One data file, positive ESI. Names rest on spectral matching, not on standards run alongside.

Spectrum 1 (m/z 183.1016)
183.101:304[C10H15O3+ precursor] 165.091:222[C10H13O2+ (H2O lost)] 155.106:109[C9H15O2+ (CO lost)] 147.080:67[C10H11O+ (2 H2O lost)] 140.070:199 137.096:52[C9H13O+ (CH2O2 lost)] 137.060:51[C8H9O2+ (C2H6O lost)] 123.080:395 119.086:57[C9H11+ (CH2O2 + H2O lost)] 99.044:999[C5H7O2+ (C5H8O lost)] 95.086:83[C7H11+ (C3H4O3 lost)]
Interpretation: The ion is C10H15O3+. Observed at 255 s.

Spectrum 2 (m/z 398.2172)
363.180:999[C20H27O6+ (H2O + NH3 lost)] 345.169:441[C20H25O5+ (2 H2O + NH3 lost)] 327.158:254[C20H23O4+ (H9NO3 lost)] 317.174:416 287.164:280[C18H23O3+] 259.133:262 247.133:391[C15H19O3+] 243.138:409 219.138:281[C14H19O2+] 207.138:304[C13H19O2+] 205.122:295[C13H17O2+] 173.096:255[C12H13O+] 159.080:296[C11H11O+] 153.091:311[C9H13O2+] 151.075:331[C9H11O2+] 137.060:860[C8H9O2+] 135.080:484 123.081:253 111.044:579[C6H7O2+] 109.065:576[C7H9O+] 95.050:447[C6H7O+] 83.050:789[C5H7O+]
Interpretation: Ion C20H32NO7+, likely [M+NH4]+ of C20H28O7; structure open. Observed at 256 s.

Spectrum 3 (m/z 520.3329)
503.306:111[C22H47O12+ (NH3 lost)] 177.112:210[C8H17O4+] 133.086:696 89.060:999[C4H9O2+] 87.045:91[C4H7O2+]
Interpretation: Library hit: undecaethylene glycol; C22H46O12; [M+NH4]+; OCCOCCOCCOCCOCCOCCOCCOCCOCCOCCOCCO. No standard was run, so an isomer is possible. Observed at 257 s.

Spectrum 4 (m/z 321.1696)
321.173:292[C18H25O5+ precursor] 303.160:251[C18H23O4+ (H2O lost)] 303.130:285 247.133:833[C15H19O3+ (C3H6O2 lost)] 243.137:270[C16H19O2+ (C2H6O3 lost)] 229.121:245 219.138:310[C14H19O2+] 215.142:218[C15H19O+] 201.127:361[C14H17O+] 189.127:210[C13H17O+] 173.096:402[C12H13O+] 163.075:367[C10H11O2+] 161.096:400[C11H13O+] 159.080:279[C11H11O+] 149.096:350 137.060:272[C8H9O2+] 135.080:473 109.065:229[C7H9O+] 107.086:235[C8H11+] 99.044:999[C5H7O2+] 95.050:481[C6H7O+] 83.050:389[C5H7O+]
Interpretation: Ion C18H25O5+, likely [M+H]+ of C18H24O5; structure open. Observed at 260 s.

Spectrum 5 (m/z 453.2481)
301.179:408[C19H25O3+] 299.164:941 257.153:507[C17H21O2+] 219.138:632[C14H19O2+] 207.138:592[C13H19O2+] 205.122:570[C13H17O2+] 191.143:452[C13H19O+] 165.091:460[C10H13O2+] 163.075:740[C10H11O2+] 153.091:908[C9H13O2+] 149.096:918 147.080:463[C10H11O+] 135.080:839 131.086:519[C10H11+] 123.081:494 121.065:704[C8H9O+] 113.060:586[C6H9O2+] 109.065:430[C7H9O+] 107.086:608[C8H11+] 95.050:999[C6H7O+] 93.070:416[C7H9+] 83.050:975[C5H7O+]
Interpretation: Tentative composition C24H37O8+. Observed at 261 s.

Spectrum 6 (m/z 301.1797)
301.180:909[C19H25O3+ precursor] 258.087:378 230.092:682 205.122:530[C13H17O2+ (C6H8O lost)] 199.112:349[C14H15O+] 179.107:399[C11H15O2+] 153.091:472[C9H13O2+] 149.096:782 147.080:428[C10H11O+] 135.080:999 131.086:367[C10H11+] 123.081:446 123.044:436[C7H7O2+] 121.101:372 121.065:467[C8H9O+] 111.081:331[C7H11O+] 109.065:401[C7H9O+] 107.086:645[C8H11+] 105.070:328[C8H9+] 95.050:567[C6H7O+] 93.070:554[C7H9+] 83.050:399[C5H7O+]
Interpretation: The ion is C19H25O3+. Observed at 262 s.

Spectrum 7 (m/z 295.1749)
207.138:46 161.081:49[C7H13O4+] 149.096:89 131.070:62[C6H11O3+] 117.091:48[C6H13O2+] 117.055:999[C5H9O3+] 103.076:219[C5H11O2+] 103.039:375[C4H7O3+] 89.060:41[C4H9O2+]
Interpretation: Ion C13H27O7+, likely [M+H]+ of C13H26O7; structure open. Class: Carboxylic acids and derivatives. Observed at 262 s.
Ranked candidates for C13H26O7 [M+H]+: CCOCCOCCOCCOCCOCC(=O)OC, p=0.27; not listed, p=0.73

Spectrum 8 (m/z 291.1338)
291.134:999[C15H19N2O4+ precursor] 274.107:77[C15H16NO4+ (NH3 lost)] 273.123:404[C15H17N2O3+ (H2O lost)] 273.088:53 261.123:45[C14H17N2O3+ (CH2O lost)] 260.115:52[C14H16N2O3+•] 255.113:77[C15H15N2O2+ (2 H2O lost)] 246.112:106[C14H16NO3+ (CH3NO lost)] 245.129:266[C14H17N2O2+ (CH2O2 lost)] 244.120:117[C14H16N2O2+•] 243.113:207[C14H15N2O2+ (CH4O2 lost)] 242.105:136[C14H14N2O2+•] 231.113:50[C13H15N2O2+ (C2H4O2 lost)] 228.102:266[C14H14NO2+ (CH5NO2 lost)] 227.118:61[C14H15N2O+ (CH2O2 + H2O lost)] 227.082:44[C13H11N2O2+ (C2H8O2 lost)] 202.123:52[C13H16NO+ (C2H3NO3 lost)] 200.108:53[C13H14NO+ (C2H5NO3 lost)] 154.050:154[C7H8NO3+] 152.071:155[C8H10NO2+] 138.091:123[C8H12NO+] 124.076:152[C7H10NO+]
Interpretation: Ion C15H19N2O4+, likely [M+H]+ of C15H18N2O4; structure open. Observed at 263 s.

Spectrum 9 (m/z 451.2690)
451.266:114[C25H39O7+ precursor] 433.261:107 263.164:612[C16H23O3+] 255.113:266 245.153:120[C16H21O2+] 179.107:109[C11H15O2+] 175.112:98[C12H15O+] 163.112:118[C11H15O+] 161.096:120[C11H13O+] 153.091:233[C9H13O2+] 151.112:148[C10H15O+] 149.096:233 135.081:570 133.101:97 113.060:200[C6H9O2+] 111.081:207[C7H11O+] 109.065:140[C7H9O+] 107.086:127[C8H11+] 95.050:999[C6H7O+] 93.070:518[C7H9+] 83.050:240[C5H7O+] 81.071:92[C6H9+]
Interpretation: The ion is C25H39O7+. Observed at 263 s.

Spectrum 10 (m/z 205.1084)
205.108:307[C10H13N4O+ precursor] 188.082:999[C10H10N3O+ (NH3 lost)] 162.102:552[C9H12N3+ (HNCO lost)] 121.065:111[C8H9O+ (C2H4N4 lost)]
Interpretation: The ion is C10H13N4O+. Class: Benzimidazoles. Observed at 264 s.

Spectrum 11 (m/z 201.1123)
155.106:842[C9H15O2+ (CH2O2 lost)] 143.070:118[C7H11O3+ (C3H6O lost)] 137.096:61[C9H13O+ (CH2O2 + H2O lost)] 115.075:363[C6H11O2+ (C4H6O2 lost)] 113.096:513[C7H13O+ (C3H4O3 lost)] 97.065:999[C6H9O+] 95.086:311[C7H11+]
Interpretation: The ion is C10H17O4+. May be an in-source fragment. Observed at 264 s.

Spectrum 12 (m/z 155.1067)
155.106:75[C9H15O2+ precursor] 137.060:49 113.096:535[C7H13O+ (C2H2O lost)] 109.101:95[C8H13+ (CH2O2 lost)] 109.065:68[C7H9O+ (C2H6O lost)] 97.065:999[C6H9O+ (C3H6O lost)] 95.086:311[C7H11+ (C2H4O2 lost)]
Interpretation: The ion is C9H15O2+. Observed at 264 s.

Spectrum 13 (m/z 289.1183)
289.118:894[C15H17N2O4+ precursor] 271.148:120 271.108:603[C15H15N2O3+ (H2O lost)] 256.084:198[C14H12N2O3+•] 254.081:502[C15H12NO3+ (H2O + NH3 lost)] 253.097:199[C15H13N2O2+ (2 H2O lost)] 244.097:205[C14H14NO3+ (CH3NO lost)] 243.114:174[C14H15N2O2+ (CH2O2 lost)] 229.098:121[C13H13N2O2+ (C2H4O2 lost)] 228.105:146 227.082:157[C13H11N2O2+ (C2H6O2 lost)] 226.086:999[C14H12NO2+ (CH5NO2 lost)] 225.102:149[C14H13N2O+ (CH2O2 + H2O lost)] 201.114:262 200.107:246[C13H14NO+ (C2H3NO3 lost)] 198.091:675[C13H12NO+ (C2H5NO3 lost)] 174.103:152 161.071:181[C9H9N2O+] 154.050:556[C7H8NO3+] 136.076:552[C8H10NO+] 135.068:208 126.055:301[C6H8NO2+]
Interpretation: The ion is C15H17N2O4+. Observed at 265 s.

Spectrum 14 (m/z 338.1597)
338.160:313[C17H24NO6+ precursor] 306.133:132[C16H20NO5+ (CH4O lost)] 274.107:985[C15H16NO4+ (C2H8O2 lost)] 246.112:999[C14H16NO3+ (C3H8O3 lost)] 228.102:81[C14H14NO2+] 218.117:72[C13H16NO2+] 217.110:46
Interpretation: Ion C17H24NO6+, likely [M+H]+ of C17H23NO6; structure open. Observed at 266 s.

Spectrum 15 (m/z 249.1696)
231.112:64 231.076:63 161.096:48[C11H13O+ (CH12O4 lost)] 133.086:61 117.091:138[C6H13O2+] 115.076:999[C6H11O2+] 107.086:51[C8H11+] 97.065:290[C6H9O+] 75.045:198[C3H7O2+]
Interpretation: Ion C12H25O5+, likely [M+H]+ of C12H24O5; structure open. Observed at 266 s.

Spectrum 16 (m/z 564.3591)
547.333:74[C24H51O13+ (NH3 lost)] 177.112:190[C8H17O4+] 133.086:660 89.060:999[C4H9O2+] 87.045:108[C4H7O2+]
Interpretation: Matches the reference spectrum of dodecaethylene glycol. Formula C24H50O13, ion [M+NH4]+, structure OCCOCCOCCOCCOCCOCCOCCOCCOCCOCCOCCOCCO. Stereochemistry is not determined. Compound class: Organooxygen compounds. Observed at 267 s.

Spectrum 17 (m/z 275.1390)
275.138:295[C15H19N2O3+ precursor] 257.128:999[C15H17N2O2+ (H2O lost)] 247.107:184[C13H15N2O3+ (C2H4 lost)] 242.105:582[C14H14N2O2+•] 239.118:59[C15H15N2O+ (2 H2O lost)] 229.132:108 229.097:405[C13H13N2O2+ (C2H6O lost)] 228.089:343[C13H12N2O2+•] 219.113:125[C12H15N2O2+ (C3H4O lost)] 212.107:154[C14H14NO+ (CH5NO2 lost)] 200.094:44 176.094:90
Interpretation: Ion C15H19N2O3+, likely [M+H]+ of C15H18N2O3; structure open. Observed at 267 s.

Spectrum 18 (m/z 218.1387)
201.112:164[C10H17O4+ (NH3 lost)] 174.103:146 155.107:999[C9H15O2+ (CH5NO2 lost)] 143.070:70[C7H11O3+ (C3H9NO lost)] 115.076:72[C6H11O2+] 113.096:118[C7H13O+] 97.065:242[C6H9O+] 95.086:85[C7H11+]
Interpretation: The ion is C10H20NO4+. Observed at 268 s.

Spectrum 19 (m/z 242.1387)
242.138:330[C12H20NO4+ precursor] 160.060:96[C6H10NO4+ (C6H10 lost)] 142.050:77[C6H8NO3+] 128.034:999[C5H6NO3+] 116.071:45[C5H10NO2+] 115.039:123[C5H7O3+] 114.055:83[C5H8NO2+] 100.112:95[C6H14N+] 100.039:68[C4H6NO2+] 84.045:89[C4H6NO+] 83.086:51[C6H11+] 82.029:69[C4H4NO+]
Interpretation: Ion C12H20NO4+, likely [M+H]+ of C12H19NO4; structure open. Observed at 269 s.

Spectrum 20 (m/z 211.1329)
211.132:265[C12H19O3+ precursor] 193.122:315[C12H17O2+ (H2O lost)] 193.086:360 175.111:170[C12H15O+ (2 H2O lost)] 175.075:362 165.091:235[C10H13O2+ (C2H6O lost)] 155.070:487[C8H11O3+ (C4H8 lost)] 153.091:271[C9H13O2+ (C3H6O lost)] 151.112:999[C10H15O+ (C2H4O2 lost)] 151.075:209[C9H11O2+ (C3H8O lost)] 147.080:176[C10H11O+ (C2H8O2 lost)] 139.112:514[C9H15O+ (C3H4O2 lost)] 137.096:232[C9H13O+ (C3H6O2 lost)] 123.117:253[C9H15+ (C3H4O3 lost)] 123.081:233 121.101:304 119.086:153[C9H11+ (C3H8O3 lost)] 109.101:179[C8H13+] 109.065:246[C7H9O+] 107.086:145[C8H11+] 95.086:142[C7H11+] 83.050:231[C5H7O+]
Interpretation: Ion C12H19O3+, likely [M+H]+ of C12H18O3; structure open. Observed at 269 s.

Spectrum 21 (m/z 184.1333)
184.133:999[C10H18NO2+ precursor] 166.122:16[C10H16NO+ (H2O lost)] 166.087:19 124.084:19 124.076:43[C7H10NO+ (C3H8O lost)] 110.060:25[C6H8NO+ (C4H10O lost)] 102.055:382[C4H8NO2+ (C6H10 lost)] 100.112:38[C6H14N+ (C4H4O2 lost)] 85.029:332[C4H5O2+ (C6H13N lost)] 84.045:176[C4H6NO+] 83.086:83[C6H11+]
Interpretation: The ion is C10H18NO2+. Observed at 270 s.

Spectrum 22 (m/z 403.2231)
403.223:200[C22H31N2O5+ precursor] 342.206:240[C21H28NO3+ (CH3NO2 lost)] 325.180:175[C21H25O3+ (CH6N2O2 lost)] 312.183:71 299.164:48[C19H23O3+] 269.177:273[C18H23NO+•] 268.169:223[C18H22NO+] 239.103:166[C11H15N2O4+] 207.138:208[C13H19O2+] 183.076:147[C8H11N2O3+] 178.086:180[C10H12NO2+] 167.107:42[C10H15O2+] 151.075:75[C9H11O2+] 140.071:999[C7H10NO2+] 123.044:227[C7H7O2+] 122.060:502[C7H8NO+] 121.101:45 112.076:52[C6H10NO+] 80.050:44[C5H6N+]
Interpretation: Tentative composition C22H31N2O5+. Observed at 271 s.

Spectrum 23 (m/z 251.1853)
251.185:175[C12H27O5+ precursor] 175.133:158[C9H19O3+ (C3H8O2 lost)] 117.091:999[C6H13O2+] 99.081:55[C6H11O+]
Interpretation: Ion C12H27O5+, likely [M+H]+ of C12H26O5; structure open. Class: Organooxygen compounds. Observed at 271 s.
Ranked candidates for C12H26O5 [M+H]+: CC(O)COCC(C)OC(C)COCC(C)O, p=0.29; Tetrapropylene glycol, CC(O)COC(C)COC(C)COC(C)CO, p=0.18; CC(O)COC(C)COCC(C)OCC(C)O, p=0.17; 1-[2-[2-(2-hydroxypropoxy)propoxy]propoxy]propan-2-ol, CC(O)COCC(C)OCC(C)OCC(C)O, p=0.09; 3-[3-[3-(3-hydroxypropoxy)propoxy]propoxy]propan-1-ol, OCCCOCCCOCCCOCCCO, p=0.09; not listed, p=0.18

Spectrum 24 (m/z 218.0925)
218.093:530[C11H12N3O2+ precursor] 174.102:75[C10H12N3+ (CO2 lost)] 173.071:999[C10H9N2O+ (CH3NO lost)] 155.107:127 145.076:88[C9H9N2+ (C2H3NO2 lost)] 118.065:40[C8H8N+]
Interpretation: Tentative composition C11H12N3O2+. Observed at 271 s.

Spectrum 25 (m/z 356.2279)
339.202:58[C15H31O8+ (NH3 lost)] 191.128:42[C9H19O4+] 161.081:56[C7H13O4+] 147.102:47[C7H15O3+] 133.086:160 117.055:999[C5H9O3+] 103.076:40[C5H11O2+] 89.060:215[C4H9O2+]
Interpretation: Ion C15H34NO8+, likely [M+NH4]+ of C15H30O8; structure open. Observed at 271 s.
Ranked candidates for C15H30O8 [M+NH4]+: CCOCCOCCOCCOCCOCCOCC(=O)OC, p=0.18; COCCOCCOCCOCCOCCOCCC(=O)OC, p=0.09; CCOC(=O)COCCOCCOCCOCCOCCOC, p=0.03; not listed, p=0.70

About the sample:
Species named by the depositors: Bacillariophyta
MS platform: Q Exactive
Preparation in this study: Culture extracts concentrated by PPL solid-phase extraction; analysed on a Q Exactive LC-MS.
Extract: PPL solid-phase extraction
Study: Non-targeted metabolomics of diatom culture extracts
Keywords: Diatom, Exometabolome, Environmental Metabolomics
